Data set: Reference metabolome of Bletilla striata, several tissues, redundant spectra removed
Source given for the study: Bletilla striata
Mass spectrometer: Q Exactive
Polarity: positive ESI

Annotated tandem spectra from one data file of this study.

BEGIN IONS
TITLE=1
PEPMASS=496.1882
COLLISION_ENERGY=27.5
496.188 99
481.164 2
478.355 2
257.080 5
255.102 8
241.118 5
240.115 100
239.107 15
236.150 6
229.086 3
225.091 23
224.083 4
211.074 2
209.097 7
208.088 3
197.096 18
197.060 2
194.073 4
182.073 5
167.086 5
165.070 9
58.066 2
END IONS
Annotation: No annotation.

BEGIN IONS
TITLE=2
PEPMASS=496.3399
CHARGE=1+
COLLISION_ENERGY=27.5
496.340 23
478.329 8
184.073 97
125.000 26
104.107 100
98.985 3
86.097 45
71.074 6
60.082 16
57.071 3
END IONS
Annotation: Lipid: LPC 16:0 (C24H50NO7P, [M+H]+).
Peaks: m/z 496.340 C24H51NO7P+ precursor; m/z 184.073 C5H15NO4P+; m/z 125.000 C2H6O4P+; m/z 104.107 C5H14NO+; m/z 86.097 C5H12N+; m/z 60.082 C3H10N+

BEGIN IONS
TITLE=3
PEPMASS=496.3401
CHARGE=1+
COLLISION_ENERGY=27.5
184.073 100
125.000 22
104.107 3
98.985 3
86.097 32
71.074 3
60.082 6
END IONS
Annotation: [M+H]+ of LPC 16:0, C24H50NO7P (rule-based lipid annotation).
Peaks: m/z 184.073 C5H15NO4P+; m/z 125.000 C2H6O4P+; m/z 86.097 C5H12N+; m/z 60.082 C3H10N+

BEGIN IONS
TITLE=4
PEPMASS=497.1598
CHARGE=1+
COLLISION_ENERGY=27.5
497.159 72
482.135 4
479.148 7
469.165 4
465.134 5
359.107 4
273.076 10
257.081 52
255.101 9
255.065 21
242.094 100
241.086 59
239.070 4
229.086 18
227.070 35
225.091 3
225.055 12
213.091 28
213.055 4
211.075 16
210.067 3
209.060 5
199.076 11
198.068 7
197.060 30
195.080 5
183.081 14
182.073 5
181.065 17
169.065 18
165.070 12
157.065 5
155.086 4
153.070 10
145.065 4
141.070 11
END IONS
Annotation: Tentative composition C30H25O7+. Estimated probability 0.89.
Peaks: m/z 497.159 C30H25O7+ precursor; m/z 465.134 C29H21O6+ (CH4O lost); m/z 273.076 C15H13O5+; m/z 257.081 C15H13O4+; m/z 255.065 C15H11O4+; m/z 242.094 C15H14O3+•; m/z 241.086 C15H13O3+; m/z 229.086 C14H13O3+; m/z 227.070 C14H11O3+; m/z 225.055 C14H9O3+; m/z 213.091 C14H13O2+; m/z 211.075 C14H11O2+; m/z 209.060 C14H9O2+; m/z 199.076 C13H11O2+; m/z 197.060 C13H9O2+; m/z 183.081 C13H11O+; m/z 181.065 C13H9O+; m/z 169.065 C12H9O+; m/z 165.070 C13H9+; m/z 157.065 C11H9O+; m/z 153.070 C12H9+; m/z 141.070 C11H9+

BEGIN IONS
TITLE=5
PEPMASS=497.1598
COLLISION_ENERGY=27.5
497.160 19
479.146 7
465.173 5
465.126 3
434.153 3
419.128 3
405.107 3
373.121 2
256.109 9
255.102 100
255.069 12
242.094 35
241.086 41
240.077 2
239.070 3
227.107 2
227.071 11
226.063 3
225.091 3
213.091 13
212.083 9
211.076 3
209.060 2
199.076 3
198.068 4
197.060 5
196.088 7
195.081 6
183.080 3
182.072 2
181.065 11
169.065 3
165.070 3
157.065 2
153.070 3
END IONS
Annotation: No annotation.

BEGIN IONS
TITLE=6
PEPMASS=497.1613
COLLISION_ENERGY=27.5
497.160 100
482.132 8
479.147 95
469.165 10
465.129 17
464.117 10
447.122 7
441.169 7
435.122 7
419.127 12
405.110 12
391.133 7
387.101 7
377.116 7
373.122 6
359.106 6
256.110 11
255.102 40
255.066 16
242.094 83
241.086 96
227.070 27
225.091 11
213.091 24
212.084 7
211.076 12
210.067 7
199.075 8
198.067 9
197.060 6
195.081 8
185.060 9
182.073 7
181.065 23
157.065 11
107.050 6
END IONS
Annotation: Unknown.

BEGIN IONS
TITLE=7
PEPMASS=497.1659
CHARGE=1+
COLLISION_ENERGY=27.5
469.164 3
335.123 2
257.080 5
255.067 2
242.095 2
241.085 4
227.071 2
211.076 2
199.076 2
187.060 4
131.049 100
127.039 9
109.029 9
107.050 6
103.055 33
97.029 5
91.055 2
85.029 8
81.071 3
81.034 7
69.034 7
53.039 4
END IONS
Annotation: Tentative composition C23H29O12+. Estimated probability 0.84.
Peaks: m/z 131.049 C9H7O+; m/z 127.039 C6H7O3+; m/z 109.029 C6H5O2+; m/z 107.050 C7H7O+; m/z 103.055 C8H7+; m/z 97.029 C5H5O2+; m/z 85.029 C4H5O2+; m/z 81.034 C5H5O+; m/z 69.034 C4H5O+
Candidates for C23H30O13 [M+H-H2O]+, with the chance of each: CC(=O)OCC1OC(OC2(CO)OC(COC(=O)C=Cc3ccccc3)C(O)C2O)C(O)C(O)C1O: 0.21; not listed: 0.79

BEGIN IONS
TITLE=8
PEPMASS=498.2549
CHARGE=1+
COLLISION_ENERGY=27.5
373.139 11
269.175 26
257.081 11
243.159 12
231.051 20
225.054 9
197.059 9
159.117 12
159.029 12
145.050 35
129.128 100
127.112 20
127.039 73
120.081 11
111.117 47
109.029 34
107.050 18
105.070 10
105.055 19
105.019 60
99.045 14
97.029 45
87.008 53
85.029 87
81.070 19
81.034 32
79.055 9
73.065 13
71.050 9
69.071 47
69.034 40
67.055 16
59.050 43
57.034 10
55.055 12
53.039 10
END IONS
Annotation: Likely formula C21H36O12 ([M+NH4]+, ion C21H40NO12+). Estimated probability 0.98.
Peaks: m/z 269.175 C15H25O4+; m/z 243.159 C13H23O4+; m/z 231.051 C9H11O7+; m/z 159.117 C12H15+; m/z 159.029 C6H7O5+; m/z 145.050 C6H9O4+; m/z 129.128 C8H17O+; m/z 127.112 C8H15O+; m/z 127.039 C6H7O3+; m/z 111.117 C8H15+; m/z 109.029 C6H5O2+; m/z 107.050 C7H7O+; m/z 105.070 C8H9+; m/z 105.055 C4H9O3+; m/z 105.019 C3H5O4+; m/z 99.045 C5H7O2+; m/z 97.029 C5H5O2+; m/z 87.008 C3H3O3+; m/z 85.029 C4H5O2+; m/z 81.070 C6H9+; m/z 81.034 C5H5O+; m/z 79.055 C6H7+; m/z 73.065 C4H9O+; m/z 71.050 C4H7O+; m/z 69.071 C5H9+; m/z 69.034 C4H5O+; m/z 67.055 C5H7+; m/z 59.050 C3H7O+; m/z 57.034 C3H5O+; m/z 55.055 C4H7+; m/z 53.039 C4H5+
